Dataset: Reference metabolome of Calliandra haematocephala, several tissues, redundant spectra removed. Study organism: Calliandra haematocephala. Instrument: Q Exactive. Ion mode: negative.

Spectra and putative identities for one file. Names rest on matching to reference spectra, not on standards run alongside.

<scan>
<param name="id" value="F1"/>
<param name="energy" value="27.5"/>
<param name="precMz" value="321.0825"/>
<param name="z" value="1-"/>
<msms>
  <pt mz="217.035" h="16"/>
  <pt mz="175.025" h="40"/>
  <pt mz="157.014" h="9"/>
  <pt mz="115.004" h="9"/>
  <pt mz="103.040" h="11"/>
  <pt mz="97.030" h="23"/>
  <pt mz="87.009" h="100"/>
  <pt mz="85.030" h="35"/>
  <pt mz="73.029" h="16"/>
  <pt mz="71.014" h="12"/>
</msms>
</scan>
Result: Likely formula C12H18O10 ([M-H]-, ion C12H17O10-).
Fragment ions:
  217.035 C8H9O7- loss of C4H8O3
  175.025 C6H7O6- loss of C6H10O4
  157.014 C6H5O5- loss of C6H12O5
  115.004 C4H3O4-
  103.040 C4H7O3-
  97.030 C5H5O2-
  87.009 C3H3O3-
  85.030 C4H5O2-
  73.029 C3H5O2-
  71.014 C3H3O2-
Chance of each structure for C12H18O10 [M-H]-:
  Lepidimoic acid, CC1OC(O)C(OC2OC(C(=O)O)=CC(O)C2O)C(O)C1O (18%)
  CC(O)C(O)C(O)C(C=O)OC1OC(C(=O)O)=CC(O)C1O (6%)
  CC(O)C1OC(O)C(OC2OC(C(=O)O)=CC(O)C2O)C1O (6%)
  O=C1OC(C(O)CO)C(O)=C1OC1OC(CO)C(O)CC1O (3%)
  something else (67%)

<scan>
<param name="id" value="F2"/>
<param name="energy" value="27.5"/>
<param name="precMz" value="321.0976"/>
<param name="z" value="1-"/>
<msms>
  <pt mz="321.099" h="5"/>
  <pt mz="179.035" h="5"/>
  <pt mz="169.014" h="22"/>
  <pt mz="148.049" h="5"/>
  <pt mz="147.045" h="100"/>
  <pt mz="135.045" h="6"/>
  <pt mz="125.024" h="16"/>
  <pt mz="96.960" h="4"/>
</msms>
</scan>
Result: Likely formula C16H18O7 ([M-H]-, ion C16H17O7-).
Fragment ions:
  321.099 C16H17O7- (precursor)
  179.035 C9H7O4- loss of C7H10O3
  169.014 C7H5O5- loss of C9H12O2
  147.045 C9H7O2- loss of C7H10O5
  135.045 C8H7O2- loss of C8H10O5
  125.024 C6H5O3- loss of C10H12O4
Chance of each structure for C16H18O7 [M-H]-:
  5-O-Cinnamoylquinic acid, O=C(C=Cc1ccccc1)OC1CC(O)(C(=O)O)CC(O)C1O (in silico) (7%)
  O=C(C=Cc1ccccc1)OC(=O)C1(O)CC(O)C(O)C(O)C1 (4%)
  something else (89%)

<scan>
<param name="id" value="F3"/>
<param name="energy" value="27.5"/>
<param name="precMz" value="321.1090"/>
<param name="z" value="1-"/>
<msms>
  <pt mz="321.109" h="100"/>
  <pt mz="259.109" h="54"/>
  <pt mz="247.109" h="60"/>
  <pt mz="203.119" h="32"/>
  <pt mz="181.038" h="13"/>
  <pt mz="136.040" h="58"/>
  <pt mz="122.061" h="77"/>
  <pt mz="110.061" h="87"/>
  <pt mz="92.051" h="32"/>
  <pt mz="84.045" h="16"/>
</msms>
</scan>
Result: Likely formula C15H18N2O6 ([M-H]-, ion C15H17N2O6-).
Fragment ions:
  321.109 C15H17N2O6- (precursor)
  259.109 C14H15N2O3- loss of CH2O3
  247.109 C13H15N2O3- loss of C2H2O3
  203.119 C12H15N2O- loss of C3H2O5
  181.038 C8H7NO4-•
  136.040 C7H6NO2- loss of C8H11NO4
  122.061 C7H8NO- loss of C8H9NO5
  110.061 C6H8NO-
  92.051 C6H6N-
  84.045 C4H6NO-

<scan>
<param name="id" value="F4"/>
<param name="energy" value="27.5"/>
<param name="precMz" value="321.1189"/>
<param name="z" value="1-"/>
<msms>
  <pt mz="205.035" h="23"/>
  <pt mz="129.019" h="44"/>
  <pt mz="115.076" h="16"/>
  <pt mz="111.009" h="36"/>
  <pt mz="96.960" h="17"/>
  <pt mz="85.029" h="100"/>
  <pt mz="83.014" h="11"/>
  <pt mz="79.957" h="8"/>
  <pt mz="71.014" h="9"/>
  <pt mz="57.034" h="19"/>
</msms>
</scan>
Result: Ion formula C13H21O9-; adduct and structure open.
Fragment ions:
  205.035 C7H9O7- loss of C6H12O2
  129.019 C5H5O4- loss of C8H16O5
  115.076 C6H11O2-
  111.009 C5H3O3-
  85.029 C4H5O2-
  83.014 C4H3O2-
  71.014 C3H3O2-
  57.034 C3H5O-

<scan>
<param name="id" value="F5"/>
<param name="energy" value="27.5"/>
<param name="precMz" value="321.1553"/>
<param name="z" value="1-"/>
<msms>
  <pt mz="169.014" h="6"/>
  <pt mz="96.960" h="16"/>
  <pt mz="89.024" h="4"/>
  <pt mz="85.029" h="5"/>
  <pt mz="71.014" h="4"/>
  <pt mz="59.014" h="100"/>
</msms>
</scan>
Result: Ion formula C14H25O8-; adduct and structure open.
Fragment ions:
  169.014 C7H5O5- loss of C7H20O3
  89.024 C3H5O3-
  85.029 C4H5O2-
  71.014 C3H3O2-
  59.014 C2H3O2-

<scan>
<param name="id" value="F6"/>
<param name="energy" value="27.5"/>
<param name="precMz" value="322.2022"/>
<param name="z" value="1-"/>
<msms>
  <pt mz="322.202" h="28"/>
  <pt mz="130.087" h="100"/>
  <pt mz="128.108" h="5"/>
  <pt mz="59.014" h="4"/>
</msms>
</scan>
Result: Likely formula C18H29NO4 ([M-H]-, ion C18H28NO4-).
Fragment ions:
  322.202 C18H28NO4- (precursor)
  130.087 C6H12NO2- loss of C12H16O2
  128.108 C7H14NO- loss of C11H14O3
  59.014 C2H3O2-
Chance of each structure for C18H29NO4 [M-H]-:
  JA-L-Ile, CCC=CCC1C(=O)CCC1CC(=O)NC(C(=O)O)C(C)CC (30%)
  CCC=CCC1C(=O)CCC1CC(=O)NC(CC(C)C)C(=O)O (13%)
  something else (57%)

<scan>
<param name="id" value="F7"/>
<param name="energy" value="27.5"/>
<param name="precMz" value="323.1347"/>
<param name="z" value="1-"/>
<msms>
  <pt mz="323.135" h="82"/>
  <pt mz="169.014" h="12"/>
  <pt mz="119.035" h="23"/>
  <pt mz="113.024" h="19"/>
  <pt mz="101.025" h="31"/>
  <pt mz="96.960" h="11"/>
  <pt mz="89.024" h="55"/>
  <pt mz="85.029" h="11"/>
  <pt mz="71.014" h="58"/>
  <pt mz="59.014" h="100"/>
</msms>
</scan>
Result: Ion formula C13H23O9-; adduct and structure open.
Fragment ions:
  323.135 C13H23O9- (precursor)
  169.014 C7H5O5- loss of C6H18O4
  119.035 C4H7O4-
  113.024 C5H5O3-
  101.025 C4H5O3-
  89.024 C3H5O3-
  85.029 C4H5O2-
  71.014 C3H3O2-
  59.014 C2H3O2-

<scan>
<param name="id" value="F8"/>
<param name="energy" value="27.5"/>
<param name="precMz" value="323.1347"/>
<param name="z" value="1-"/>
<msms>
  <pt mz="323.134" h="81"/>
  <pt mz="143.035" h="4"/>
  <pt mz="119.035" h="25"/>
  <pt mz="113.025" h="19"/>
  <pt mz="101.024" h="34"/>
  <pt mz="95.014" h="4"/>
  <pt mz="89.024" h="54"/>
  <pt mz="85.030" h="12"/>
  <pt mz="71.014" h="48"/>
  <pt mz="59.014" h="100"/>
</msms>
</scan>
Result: Likely formula C13H24O9 ([M-H]-, ion C13H23O9-).
Fragment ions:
  323.134 C13H23O9- (precursor)
  143.035 C6H7O4- loss of C7H16O5
  119.035 C4H7O4-
  113.025 C5H5O3-
  101.024 C4H5O3-
  95.014 C5H3O2-
  89.024 C3H5O3-
  85.030 C4H5O2-
  71.014 C3H3O2-
  59.014 C2H3O2-

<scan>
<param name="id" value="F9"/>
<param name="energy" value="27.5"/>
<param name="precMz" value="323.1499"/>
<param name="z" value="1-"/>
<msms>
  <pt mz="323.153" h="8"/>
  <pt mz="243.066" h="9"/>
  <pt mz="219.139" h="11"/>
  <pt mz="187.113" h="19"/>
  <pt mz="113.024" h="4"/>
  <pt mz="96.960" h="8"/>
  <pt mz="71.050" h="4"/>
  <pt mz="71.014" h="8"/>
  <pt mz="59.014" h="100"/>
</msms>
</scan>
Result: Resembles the [M+HCOO]- spectrum of 4,9-dihydroxy-6-methyl-3,10-dimethylidene-4,7,8,9,11,11a-hexahydro-3aH-cyclodeca[b]furan-2-one (C=C1CC2OC(=O)C(=C)C2C(O)C=C(C)CCC1O, m/z 309.1344); the precursor differs by +CH2. Likely C16H22O4, observed as [M+HCOO]-. The scaffold is a hypothesis.
Fragment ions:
  323.153 C17H23O6- (precursor)
  113.024 C5H5O3-
  71.014 C3H3O2-
  59.014 C2H3O2-

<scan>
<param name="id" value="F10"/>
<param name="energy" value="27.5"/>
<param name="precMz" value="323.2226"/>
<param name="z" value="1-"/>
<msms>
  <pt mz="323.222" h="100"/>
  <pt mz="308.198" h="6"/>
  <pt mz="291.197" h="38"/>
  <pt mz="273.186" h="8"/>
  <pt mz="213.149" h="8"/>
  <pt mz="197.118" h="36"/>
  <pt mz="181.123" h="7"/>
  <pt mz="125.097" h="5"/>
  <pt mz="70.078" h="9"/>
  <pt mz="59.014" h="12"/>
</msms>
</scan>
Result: Likely formula C19H32O4 ([M-H]-, ion C19H31O4-).
Fragment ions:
  323.222 C19H31O4- (precursor)
  291.197 C18H27O3- loss of CH4O
  273.186 C18H25O2- loss of CH6O2
  213.149 C12H21O3- loss of C7H10O
  197.118 C11H17O3- loss of C8H14O
  181.123 C11H17O2- loss of C8H14O2
  125.097 C8H13O- loss of C11H18O3
  59.014 C2H3O2-

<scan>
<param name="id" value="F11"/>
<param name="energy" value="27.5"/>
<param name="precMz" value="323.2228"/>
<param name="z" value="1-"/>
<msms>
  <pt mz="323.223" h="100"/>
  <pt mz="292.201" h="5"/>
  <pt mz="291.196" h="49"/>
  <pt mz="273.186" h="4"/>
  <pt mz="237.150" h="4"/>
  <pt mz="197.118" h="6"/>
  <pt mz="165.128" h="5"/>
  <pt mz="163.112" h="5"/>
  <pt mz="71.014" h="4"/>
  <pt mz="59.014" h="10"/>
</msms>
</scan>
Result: Likely formula C19H32O4 ([M-H]-, ion C19H31O4-).
Fragment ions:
  323.223 C19H31O4- (precursor)
  291.196 C18H27O3- loss of CH4O
  273.186 C18H25O2- loss of CH6O2
  237.150 C14H21O3- loss of C5H10O
  197.118 C11H17O3- loss of C8H14O
  165.128 C11H17O- loss of C8H14O3
  163.112 C11H15O- loss of C8H16O3
  71.014 C3H3O2-
  59.014 C2H3O2-

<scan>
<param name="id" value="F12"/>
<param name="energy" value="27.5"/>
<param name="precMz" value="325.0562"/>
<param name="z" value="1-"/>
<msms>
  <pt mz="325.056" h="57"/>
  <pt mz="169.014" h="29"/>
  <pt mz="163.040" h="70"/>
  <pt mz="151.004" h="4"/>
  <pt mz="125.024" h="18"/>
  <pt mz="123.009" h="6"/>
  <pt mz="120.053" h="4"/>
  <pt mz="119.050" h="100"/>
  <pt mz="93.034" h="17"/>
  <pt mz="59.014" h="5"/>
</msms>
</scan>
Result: Likely formula C14H14O9 ([M-H]-, ion C14H13O9-).
Fragment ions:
  325.056 C14H13O9- (precursor)
  169.014 C7H5O5- loss of C7H8O4
  163.040 C9H7O3- loss of C5H6O6
  125.024 C6H5O3-
  119.050 C8H7O-
  93.034 C6H5O-
  59.014 C2H3O2-

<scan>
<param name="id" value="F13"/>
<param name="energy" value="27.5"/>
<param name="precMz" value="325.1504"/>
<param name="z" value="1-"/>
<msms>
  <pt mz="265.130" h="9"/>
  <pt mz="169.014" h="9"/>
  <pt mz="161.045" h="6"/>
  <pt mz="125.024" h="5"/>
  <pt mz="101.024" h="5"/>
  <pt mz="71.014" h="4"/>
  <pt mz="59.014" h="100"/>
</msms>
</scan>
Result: Ion formula C13H25O9-; adduct and structure open.
Fragment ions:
  265.130 C11H21O7- loss of C2H4O2
  169.014 C7H5O5- loss of C6H20O4
  161.045 C6H9O5- loss of C7H16O4
  125.024 C6H5O3-
  101.024 C4H5O3-
  71.014 C3H3O2-
  59.014 C2H3O2-

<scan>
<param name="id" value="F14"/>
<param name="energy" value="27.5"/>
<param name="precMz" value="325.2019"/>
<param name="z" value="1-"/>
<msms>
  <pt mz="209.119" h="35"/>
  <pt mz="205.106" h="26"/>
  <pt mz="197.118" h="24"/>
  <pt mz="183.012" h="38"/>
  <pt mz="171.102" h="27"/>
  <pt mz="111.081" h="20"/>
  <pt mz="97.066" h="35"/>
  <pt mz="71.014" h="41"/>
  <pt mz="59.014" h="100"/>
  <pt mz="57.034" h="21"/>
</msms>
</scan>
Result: Ion formula C18H29O5-; adduct and structure open.
Fragment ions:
  209.119 C12H17O3- loss of C6H12O2
  197.118 C11H17O3- loss of C7H12O2
  171.102 C9H15O3- loss of C9H14O2
  111.081 C7H11O-
  97.066 C6H9O-
  71.014 C3H3O2-
  59.014 C2H3O2-
  57.034 C3H5O-

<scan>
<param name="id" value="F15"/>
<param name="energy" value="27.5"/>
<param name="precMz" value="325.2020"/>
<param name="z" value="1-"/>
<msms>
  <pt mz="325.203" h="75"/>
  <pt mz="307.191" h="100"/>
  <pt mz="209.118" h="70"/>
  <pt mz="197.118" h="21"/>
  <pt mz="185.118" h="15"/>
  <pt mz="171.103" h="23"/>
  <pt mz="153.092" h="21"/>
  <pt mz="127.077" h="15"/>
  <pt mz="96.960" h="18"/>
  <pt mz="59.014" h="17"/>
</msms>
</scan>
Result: Likely formula C18H30O5 ([M-H]-, ion C18H29O5-).
Fragment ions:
  325.203 C18H29O5- (precursor)
  307.191 C18H27O4- loss of H2O
  209.118 C12H17O3- loss of C6H12O2
  197.118 C11H17O3- loss of C7H12O2
  185.118 C10H17O3- loss of C8H12O2
  171.103 C9H15O3- loss of C9H14O2
  153.092 C9H13O2- loss of C9H16O3
  127.077 C7H11O2- loss of C11H18O3
  59.014 C2H3O2-

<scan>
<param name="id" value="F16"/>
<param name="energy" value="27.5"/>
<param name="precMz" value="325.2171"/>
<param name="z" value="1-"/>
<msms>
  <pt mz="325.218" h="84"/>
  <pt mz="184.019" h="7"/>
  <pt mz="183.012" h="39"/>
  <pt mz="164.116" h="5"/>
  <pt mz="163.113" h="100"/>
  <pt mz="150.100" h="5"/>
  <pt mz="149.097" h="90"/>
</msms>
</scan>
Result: Likely formula C22H30O2 ([M-H]-, ion C22H29O2-).
Fragment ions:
  325.218 C22H29O2- (precursor)
  163.113 C11H15O- loss of C11H14O
  149.097 C10H13O- loss of C12H16O
Chance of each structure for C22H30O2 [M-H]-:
  Cc1cc(Cc2cc(C)cc(C(C)(C)C)c2O)c(O)c(C(C)C)c1 (19%)
  Cc1cc(Cc2cccc(C(C)(C)C)c2O)c(O)c(C(C)(C)C)c1 (5%)
  Cc1cc(Cc2cc(C(C)(C)C)ccc2O)c(O)c(C(C)(C)C)c1 (4%)
  Cc1cc(O)c(C(C)C)cc1Cc1cc(C(C)(C)C)c(O)cc1C (3%)
  Cc1cc(C(C)(C)C)cc(Cc2cc(C(C)(C)C)ccc2O)c1O (in silico) (3%)
  something else (66%)

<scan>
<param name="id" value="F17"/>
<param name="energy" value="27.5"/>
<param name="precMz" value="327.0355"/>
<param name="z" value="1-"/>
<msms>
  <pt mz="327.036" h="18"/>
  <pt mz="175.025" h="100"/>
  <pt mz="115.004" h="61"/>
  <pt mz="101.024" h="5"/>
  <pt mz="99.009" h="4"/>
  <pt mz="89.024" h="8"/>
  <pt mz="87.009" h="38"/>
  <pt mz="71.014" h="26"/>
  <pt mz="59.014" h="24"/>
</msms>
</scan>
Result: Likely formula C13H12O10 ([M-H]-, ion C13H11O10-).
Fragment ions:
  327.036 C13H11O10- (precursor)
  175.025 C6H7O6- loss of C7H4O4
  115.004 C4H3O4-
  101.024 C4H5O3-
  99.009 C4H3O3-
  89.024 C3H5O3-
  87.009 C3H3O3-
  71.014 C3H3O2-
  59.014 C2H3O2-
Chance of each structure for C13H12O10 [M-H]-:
  O=C1OC(C(O)CO)C(OC(=O)c2cc(O)c(O)c(O)c2)=C1O (13%)
  O=C1OC(C(O)CO)C(O)=C1OC(=O)c1cc(O)c(O)c(O)c1 (13%)
  O=C1OC(C(O)COC(=O)c2cc(O)c(O)c(O)c2)C(O)=C1O (6%)
  something else (68%)

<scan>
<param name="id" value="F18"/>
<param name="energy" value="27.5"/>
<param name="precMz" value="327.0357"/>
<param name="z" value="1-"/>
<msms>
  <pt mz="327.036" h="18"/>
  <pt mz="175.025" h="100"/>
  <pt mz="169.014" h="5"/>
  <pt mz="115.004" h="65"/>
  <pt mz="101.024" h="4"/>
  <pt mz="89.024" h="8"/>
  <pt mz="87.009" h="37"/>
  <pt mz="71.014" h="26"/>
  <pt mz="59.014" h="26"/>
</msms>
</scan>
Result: Likely formula C13H12O10 ([M-H]-, ion C13H11O10-).
Fragment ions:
  327.036 C13H11O10- (precursor)
  175.025 C6H7O6- loss of C7H4O4
  169.014 C7H5O5- loss of C6H6O5
  115.004 C4H3O4-
  101.024 C4H5O3-
  89.024 C3H5O3-
  87.009 C3H3O3-
  71.014 C3H3O2-
  59.014 C2H3O2-
Chance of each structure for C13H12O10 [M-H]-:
  O=C1OC(C(O)CO)C(OC(=O)c2cc(O)c(O)c(O)c2)=C1O (13%)
  O=C1OC(C(O)CO)C(O)=C1OC(=O)c1cc(O)c(O)c(O)c1 (13%)
  O=C1OC(C(O)COC(=O)c2cc(O)c(O)c(O)c2)C(O)=C1O (6%)
  something else (68%)

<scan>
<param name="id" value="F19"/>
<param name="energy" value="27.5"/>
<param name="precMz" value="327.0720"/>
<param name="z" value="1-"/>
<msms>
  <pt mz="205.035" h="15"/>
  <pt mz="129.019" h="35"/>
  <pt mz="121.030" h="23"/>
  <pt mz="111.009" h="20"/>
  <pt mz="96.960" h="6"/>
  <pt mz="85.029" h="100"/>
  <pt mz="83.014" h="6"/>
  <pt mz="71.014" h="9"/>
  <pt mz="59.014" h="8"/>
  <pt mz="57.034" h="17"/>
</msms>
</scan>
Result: Likely formula C14H16O9 ([M-H]-, ion C14H15O9-).
Fragment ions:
  205.035 C7H9O7- loss of C7H6O2
  129.019 C5H5O4- loss of C9H10O5
  121.030 C7H5O2-
  111.009 C5H3O3-
  85.029 C4H5O2-
  83.014 C4H3O2-
  71.014 C3H3O2-
  59.014 C2H3O2-
  57.034 C3H5O-

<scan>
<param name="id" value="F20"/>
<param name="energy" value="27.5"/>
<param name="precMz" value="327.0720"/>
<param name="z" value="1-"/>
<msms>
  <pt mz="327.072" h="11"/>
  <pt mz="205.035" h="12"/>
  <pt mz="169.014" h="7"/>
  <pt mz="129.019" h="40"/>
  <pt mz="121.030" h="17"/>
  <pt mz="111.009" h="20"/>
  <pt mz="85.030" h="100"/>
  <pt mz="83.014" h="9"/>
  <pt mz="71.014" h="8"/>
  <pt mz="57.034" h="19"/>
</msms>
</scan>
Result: Likely formula C14H16O9 ([M-H]-, ion C14H15O9-).
Fragment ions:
  327.072 C14H15O9- (precursor)
  205.035 C7H9O7- loss of C7H6O2
  169.014 C7H5O5- loss of C7H10O4
  129.019 C5H5O4- loss of C9H10O5
  121.030 C7H5O2-
  111.009 C5H3O3-
  85.030 C4H5O2-
  83.014 C4H3O2-
  71.014 C3H3O2-
  57.034 C3H5O-

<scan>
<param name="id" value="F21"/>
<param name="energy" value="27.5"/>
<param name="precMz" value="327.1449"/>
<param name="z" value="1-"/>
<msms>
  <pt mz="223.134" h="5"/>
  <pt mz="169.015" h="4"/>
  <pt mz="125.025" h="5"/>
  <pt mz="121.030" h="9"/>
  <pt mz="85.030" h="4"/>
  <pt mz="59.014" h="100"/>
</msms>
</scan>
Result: Likely formula C16H24O7 ([M-H]-, ion C16H23O7-).
Fragment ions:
  223.134 C13H19O3- loss of C3H4O4
  169.015 C7H5O5- loss of C9H18O2
  125.025 C6H5O3-
  121.030 C7H5O2-
  85.030 C4H5O2-
  59.014 C2H3O2-

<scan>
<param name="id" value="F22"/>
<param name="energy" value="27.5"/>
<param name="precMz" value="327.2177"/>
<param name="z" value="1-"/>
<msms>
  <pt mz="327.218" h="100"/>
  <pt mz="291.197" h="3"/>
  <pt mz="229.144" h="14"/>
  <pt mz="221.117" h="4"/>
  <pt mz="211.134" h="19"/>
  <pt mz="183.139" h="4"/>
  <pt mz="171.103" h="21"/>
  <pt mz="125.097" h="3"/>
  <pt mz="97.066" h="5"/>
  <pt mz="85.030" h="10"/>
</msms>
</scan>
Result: [M-H]- of FA 18:2;O3, C18H32O5; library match, given at the level the spectrum supports.
Fragment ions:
  327.218 C18H31O5- (precursor)
  291.197 C18H27O3- loss of 2 H2O
  229.144 C12H21O4- loss of C6H10O
  211.134 C12H19O3- loss of C6H12O2
  183.139 C11H19O2- loss of C7H12O3
  171.103 C9H15O3- loss of C9H16O2
  97.066 C6H9O-
  85.030 C4H5O2-

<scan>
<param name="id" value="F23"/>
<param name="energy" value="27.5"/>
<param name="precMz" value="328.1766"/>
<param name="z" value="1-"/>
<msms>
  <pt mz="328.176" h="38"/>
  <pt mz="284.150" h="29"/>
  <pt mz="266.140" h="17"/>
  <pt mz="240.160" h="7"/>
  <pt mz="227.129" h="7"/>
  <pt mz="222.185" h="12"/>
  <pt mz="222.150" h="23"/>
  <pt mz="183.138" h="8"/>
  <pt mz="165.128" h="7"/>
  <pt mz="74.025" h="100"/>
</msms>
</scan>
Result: Likely formula C16H27NO6 ([M-H]-, ion C16H26NO6-).
Fragment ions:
  328.176 C16H26NO6- (precursor)
  284.150 C14H22NO5- loss of C2H4O
  266.140 C14H20NO4- loss of C2H6O2
  240.160 C13H22NO3- loss of C3H4O3
  227.129 C12H19O4- loss of C4H7NO2
  222.150 C13H20NO2- loss of C3H6O4
  183.138 C11H19O2- loss of C5H7NO4
  165.128 C11H17O- loss of C5H9NO5
  74.025 C2H4NO2-
Chance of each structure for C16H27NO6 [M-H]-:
  CC(O)C(NC(=O)CCCCCCCC1CCC(=O)O1)C(=O)O (in silico) (11%)
  something else (89%)

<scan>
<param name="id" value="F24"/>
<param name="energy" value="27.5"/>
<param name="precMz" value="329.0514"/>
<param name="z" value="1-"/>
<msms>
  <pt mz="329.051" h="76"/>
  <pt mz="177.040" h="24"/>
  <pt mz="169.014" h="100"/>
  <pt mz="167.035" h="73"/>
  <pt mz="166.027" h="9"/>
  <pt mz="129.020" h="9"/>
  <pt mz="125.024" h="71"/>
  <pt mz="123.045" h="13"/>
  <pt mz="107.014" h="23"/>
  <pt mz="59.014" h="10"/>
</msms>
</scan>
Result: Likely formula C13H14O10 ([M-H]-, ion C13H13O10-).
Fragment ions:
  329.051 C13H13O10- (precursor)
  177.040 C6H9O6- loss of C7H4O4
  169.014 C7H5O5- loss of C6H8O5
  167.035 C8H7O4- loss of C5H6O6
  129.020 C5H5O4-
  125.024 C6H5O3-
  123.045 C7H7O2-
  59.014 C2H3O2-
Chance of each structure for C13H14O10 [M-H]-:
  O=C(OCC1OC(=O)C(O)C(O)C1O)c1cc(O)c(O)c(O)c1 (in silico) (5%)
  O=C(OC1C(=O)OC(C(O)CO)C1O)c1cc(O)c(O)c(O)c1 (in silico) (5%)
  O=C(OCC(O)C1OC(=O)C(O)C1O)c1cc(O)c(O)c(O)c1 (in silico) (3%)
  something else (87%)

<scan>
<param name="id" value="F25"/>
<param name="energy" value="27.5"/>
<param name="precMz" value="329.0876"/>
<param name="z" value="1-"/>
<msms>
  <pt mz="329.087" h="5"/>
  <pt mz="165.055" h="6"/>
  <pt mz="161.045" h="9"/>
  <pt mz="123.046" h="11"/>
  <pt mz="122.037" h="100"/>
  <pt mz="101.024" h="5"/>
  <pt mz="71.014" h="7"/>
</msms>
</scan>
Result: Likely formula C14H18O9 ([M-H]-, ion C14H17O9-).
Fragment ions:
  329.087 C14H17O9- (precursor)
  165.055 C9H9O3- loss of C5H8O6
  161.045 C6H9O5- loss of C8H8O4
  123.046 C7H7O2-
  122.037 C7H6O2-•
  101.024 C4H5O3-
  71.014 C3H3O2-

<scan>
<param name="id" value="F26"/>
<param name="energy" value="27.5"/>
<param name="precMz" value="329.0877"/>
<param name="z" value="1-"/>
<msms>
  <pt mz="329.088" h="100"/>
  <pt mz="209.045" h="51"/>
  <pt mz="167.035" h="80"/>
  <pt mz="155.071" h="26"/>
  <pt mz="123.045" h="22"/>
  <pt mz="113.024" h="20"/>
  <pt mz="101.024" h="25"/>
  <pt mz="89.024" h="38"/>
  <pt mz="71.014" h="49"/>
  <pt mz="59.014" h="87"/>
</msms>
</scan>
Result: Ion formula C14H17O9-; adduct and structure open.
Fragment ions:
  329.088 C14H17O9- (precursor)
  209.045 C10H9O5- loss of C4H8O4
  167.035 C8H7O4- loss of C6H10O5
  155.071 C8H11O3- loss of C6H6O6
  123.045 C7H7O2-
  113.024 C5H5O3-
  101.024 C4H5O3-
  89.024 C3H5O3-
  71.014 C3H3O2-
  59.014 C2H3O2-

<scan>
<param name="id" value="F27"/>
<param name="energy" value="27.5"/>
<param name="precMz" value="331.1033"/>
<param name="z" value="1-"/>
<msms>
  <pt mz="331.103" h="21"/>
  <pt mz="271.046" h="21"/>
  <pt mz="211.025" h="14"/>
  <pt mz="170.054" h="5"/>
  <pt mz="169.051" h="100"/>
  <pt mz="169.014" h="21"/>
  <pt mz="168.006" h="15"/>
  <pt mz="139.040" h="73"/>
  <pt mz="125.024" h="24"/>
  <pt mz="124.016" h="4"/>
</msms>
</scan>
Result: Ion formula C14H19O9-; adduct and structure open.
Fragment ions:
  331.103 C14H19O9- (precursor)
  271.046 C11H11O8- loss of C3H8O
  211.025 C9H7O6- loss of C5H12O3
  169.051 C8H9O4- loss of C6H10O5
  169.014 C7H5O5- loss of C7H14O4
  168.006 C7H4O5-•
  139.040 C7H7O3- loss of C7H12O6
  125.024 C6H5O3-

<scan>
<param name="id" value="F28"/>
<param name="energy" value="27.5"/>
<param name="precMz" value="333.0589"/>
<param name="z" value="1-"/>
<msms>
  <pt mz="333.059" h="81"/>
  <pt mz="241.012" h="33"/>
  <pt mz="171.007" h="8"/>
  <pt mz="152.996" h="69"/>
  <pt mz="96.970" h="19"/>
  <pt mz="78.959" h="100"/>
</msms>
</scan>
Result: Ion formula C9H18O11P-; adduct and structure open.
Fragment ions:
  333.059 C9H18O11P- (precursor)
  241.012 C6H10O8P- loss of C3H8O3
  171.007 C3H8O6P- loss of C6H10O5
  152.996 C3H6O5P- loss of C6H12O6
  96.970 H2O4P-
  78.959 O3P-

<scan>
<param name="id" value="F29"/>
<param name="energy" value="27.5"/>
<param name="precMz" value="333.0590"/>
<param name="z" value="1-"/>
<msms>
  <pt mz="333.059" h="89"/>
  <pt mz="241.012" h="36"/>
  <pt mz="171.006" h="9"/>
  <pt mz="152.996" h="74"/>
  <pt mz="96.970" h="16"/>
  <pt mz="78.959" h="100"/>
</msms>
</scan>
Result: Ion formula C9H18O11P-; adduct and structure open.
Fragment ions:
  333.059 C9H18O11P- (precursor)
  241.012 C6H10O8P- loss of C3H8O3
  171.006 C3H8O6P- loss of C6H10O5
  152.996 C3H6O5P- loss of C6H12O6
  96.970 H2O4P-
  78.959 O3P-

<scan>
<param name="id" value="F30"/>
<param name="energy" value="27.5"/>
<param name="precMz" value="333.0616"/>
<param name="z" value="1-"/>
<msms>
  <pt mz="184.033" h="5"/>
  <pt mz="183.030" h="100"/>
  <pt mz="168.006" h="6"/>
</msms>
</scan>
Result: Ion formula C16H13O8-; adduct and structure open.
Fragment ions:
  183.030 C8H7O5- loss of C8H6O3
